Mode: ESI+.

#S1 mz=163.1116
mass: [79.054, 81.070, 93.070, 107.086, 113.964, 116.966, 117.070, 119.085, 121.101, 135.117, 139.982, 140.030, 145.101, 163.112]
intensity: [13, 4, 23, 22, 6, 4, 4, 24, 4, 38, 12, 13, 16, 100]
annotation: ["C6H7+ loss of C5H8O", "C6H9+ loss of C5H6O", "C7H9+ loss of C4H6O", "C8H11+ loss of C3H4O", null, null, "C9H9+ loss of C2H6O", "C9H11+ loss of C2H4O", "C9H13+ loss of C2H2O", "C10H15+ loss of CO", null, null, "C11H13+ loss of H2O", "C11H15O+ (precursor)"]
Which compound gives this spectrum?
Composition C11H15O+; not identified further. Retention 162 s.

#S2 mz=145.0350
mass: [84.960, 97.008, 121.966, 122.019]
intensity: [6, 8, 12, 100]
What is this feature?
No confident match or formula. Retention 163 s.

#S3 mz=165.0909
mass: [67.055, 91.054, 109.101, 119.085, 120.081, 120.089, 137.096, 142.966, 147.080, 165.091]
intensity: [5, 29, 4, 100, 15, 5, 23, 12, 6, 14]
annotation: ["C5H7+ loss of C5H6O2", "C7H7+ loss of C3H6O2", "C8H13+ loss of C2O2", "C9H11+ loss of CH2O2", null, null, "C9H13O+ loss of CO", null, "C10H11O+ loss of H2O", "C10H13O2+ (precursor)"]
Best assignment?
The ion is best explained as C10H13O2+. Retention 164 s.

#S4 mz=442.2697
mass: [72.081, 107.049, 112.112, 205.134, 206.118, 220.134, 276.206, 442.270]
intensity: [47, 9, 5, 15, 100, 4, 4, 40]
annotation: ["C4H10N+", "C7H7O+", "C7H14N+", "C12H17N2O+", "C12H16NO2+", "C13H18NO2+", null, "C25H36N3O4+ (precursor)"]
Identity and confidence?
C25H36N3O4+; most likely C25H35N3O4 as [M+H]+. No structure assigned. Retention 168 s.
Possible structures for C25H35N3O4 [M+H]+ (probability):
  NCCCCN(CCCNC(=O)CCc1ccc(O)cc1)C(=O)CCc1ccc(O)cc1 (in silico): 0.17
  O=C(CCc1ccc(O)cc1)NCCCCNCCCNC(=O)CCc1ccc(O)cc1 (in silico): 0.03
  none of these: 0.80

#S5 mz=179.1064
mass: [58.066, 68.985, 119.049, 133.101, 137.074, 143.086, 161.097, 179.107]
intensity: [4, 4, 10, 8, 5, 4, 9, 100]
annotation: [null, null, "C8H7O+ loss of C3H8O", "C10H13+ loss of CH2O2", null, "C11H11+ loss of 2 H2O", "C11H13O+ loss of H2O", "C11H15O2+ (precursor)"]
What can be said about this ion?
C11H15O2+; most likely C11H14O2 as [M+H]+. No structure assigned. Retention 177 s.
Possible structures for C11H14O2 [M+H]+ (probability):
  7-hydroxytricyclo[5.3.1.04,11]undec-3-en-2-one, O=C1C=C2CCC3(O)CCCC1C23: 0.09
  4,8-dimethyl-1-oxaspiro[4.5]deca-3,7-dien-2-one, CC1=CCC2(CC1)OC(=O)C=C2C: 0.05
  Desoxygaliellalactone, CC1C=C2C(=O)OC3CCC(C1)C23: 0.05
  none of these: 0.81

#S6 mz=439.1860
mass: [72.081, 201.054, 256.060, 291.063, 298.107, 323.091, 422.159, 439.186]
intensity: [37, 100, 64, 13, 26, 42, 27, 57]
annotation: ["C4H10N+", "C12H9O3+", "C14H10NO4+", null, "C17H16NO4+", "C19H15O5+", "C24H24NO6+ loss of NH3", "C24H27N2O6+ (precursor)"]
Best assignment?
Ion formula probably C24H27N2O6+. Retention 178 s.

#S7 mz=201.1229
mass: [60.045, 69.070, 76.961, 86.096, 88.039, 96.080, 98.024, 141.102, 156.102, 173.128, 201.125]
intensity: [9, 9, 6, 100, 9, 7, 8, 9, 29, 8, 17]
annotation: ["C2H6NO+", "C5H9+", null, "C5H12N+", "C3H6NO2+", "C6H10N+", "C4H4NO2+", "C7H13N2O+ loss of C2H4O2", "C8H14NO2+ loss of CH3NO", "C8H17N2O2+ loss of CO", "C9H17N2O3+ (precursor)"]
Annotation?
Composition C9H17N2O3+; not identified further. Retention 180 s.

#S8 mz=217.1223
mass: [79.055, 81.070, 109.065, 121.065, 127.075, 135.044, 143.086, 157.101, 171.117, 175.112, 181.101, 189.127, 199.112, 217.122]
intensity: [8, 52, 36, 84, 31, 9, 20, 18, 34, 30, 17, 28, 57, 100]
annotation: ["C6H7+", "C6H9+", "C7H9O+", "C8H9O+ loss of C6H8O", "C7H11O2+ loss of C7H6", "C8H7O2+ loss of C6H10", "C11H11+ loss of C3H6O2", "C12H13+ loss of C2H4O2", "C13H15+ loss of CH2O2", "C12H15O+ loss of C2H2O", "C14H13+ loss of 2 H2O", "C13H17O+ loss of CO", "C14H15O+ loss of H2O", "C14H17O2+ (precursor)"]
Which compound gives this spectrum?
Composition C14H17O2+; not identified further. Retention 195 s.

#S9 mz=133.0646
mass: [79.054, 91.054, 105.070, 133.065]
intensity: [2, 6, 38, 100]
annotation: ["C6H7+ loss of C3H2O", "C7H7+ loss of C2H2O", "C8H9+ loss of CO", "C9H9O+ (precursor)"]
What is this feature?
Composition C9H9O+; not identified further. Retention 197 s.

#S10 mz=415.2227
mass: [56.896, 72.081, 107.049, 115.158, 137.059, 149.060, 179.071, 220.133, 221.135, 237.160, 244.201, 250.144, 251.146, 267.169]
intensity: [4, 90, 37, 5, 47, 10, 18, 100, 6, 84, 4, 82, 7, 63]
annotation: [null, "C4H10N+", "C7H7O+", null, "C8H9O2+", "C9H9O2+", "C10H11O3+", "C13H18NO2+", null, "C13H21N2O2+", null, "C14H20NO3+", null, "C14H23N2O3+"]
Best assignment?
C23H31N2O5+; most likely C23H30N2O5 as [M+H]+. No structure assigned. Retention 199 s.
Possible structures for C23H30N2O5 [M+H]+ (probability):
  COc1cc(CCC(=O)NCCCCNC(=O)CCc2ccc(O)cc2)ccc1O (in silico): 0.20
  none of these: 0.80

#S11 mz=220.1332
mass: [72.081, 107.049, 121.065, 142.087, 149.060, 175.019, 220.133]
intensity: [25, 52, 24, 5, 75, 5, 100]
annotation: ["C4H10N+", "C7H7O+", "C8H9O+ loss of C5H9NO", "C7H12NO2+ loss of C6H6", "C9H9O2+ loss of C4H9N", null, "C13H18NO2+ (precursor)"]
Identity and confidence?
Composition C13H18NO2+; not identified further. Retention 203 s.

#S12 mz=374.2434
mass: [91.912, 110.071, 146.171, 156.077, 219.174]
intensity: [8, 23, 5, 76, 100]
annotation: [null, "C5H8N3+", null, "C6H10N3O2+", "C15H23O+"]
Identity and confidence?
C21H32N3O3+; most likely C21H31N3O3 as [M+H]+. No structure assigned. Retention 207 s.
Possible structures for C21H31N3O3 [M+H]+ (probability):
  CC(C)(C)c1cc(CNC(Cc2cnc[nH]2)C(=O)O)cc(C(C)(C)C)c1O (in silico): 0.20
  none of these: 0.80

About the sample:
Organism or sample type: Mus musculus
MS platform: Q Exactive
Sample metadata: setting: chronic disruption of rhythms; time: day -1; social defeat: SHC; material: feces; latitude and longitude as deposited: 40.10 N, 107.25 W; treatment: vehicle (borate-buffered saline); method: C18 reverse phase, positive mode, Q Exactive; strain: C57BL/6N
Data set: ONR Primary - Stool
Accession: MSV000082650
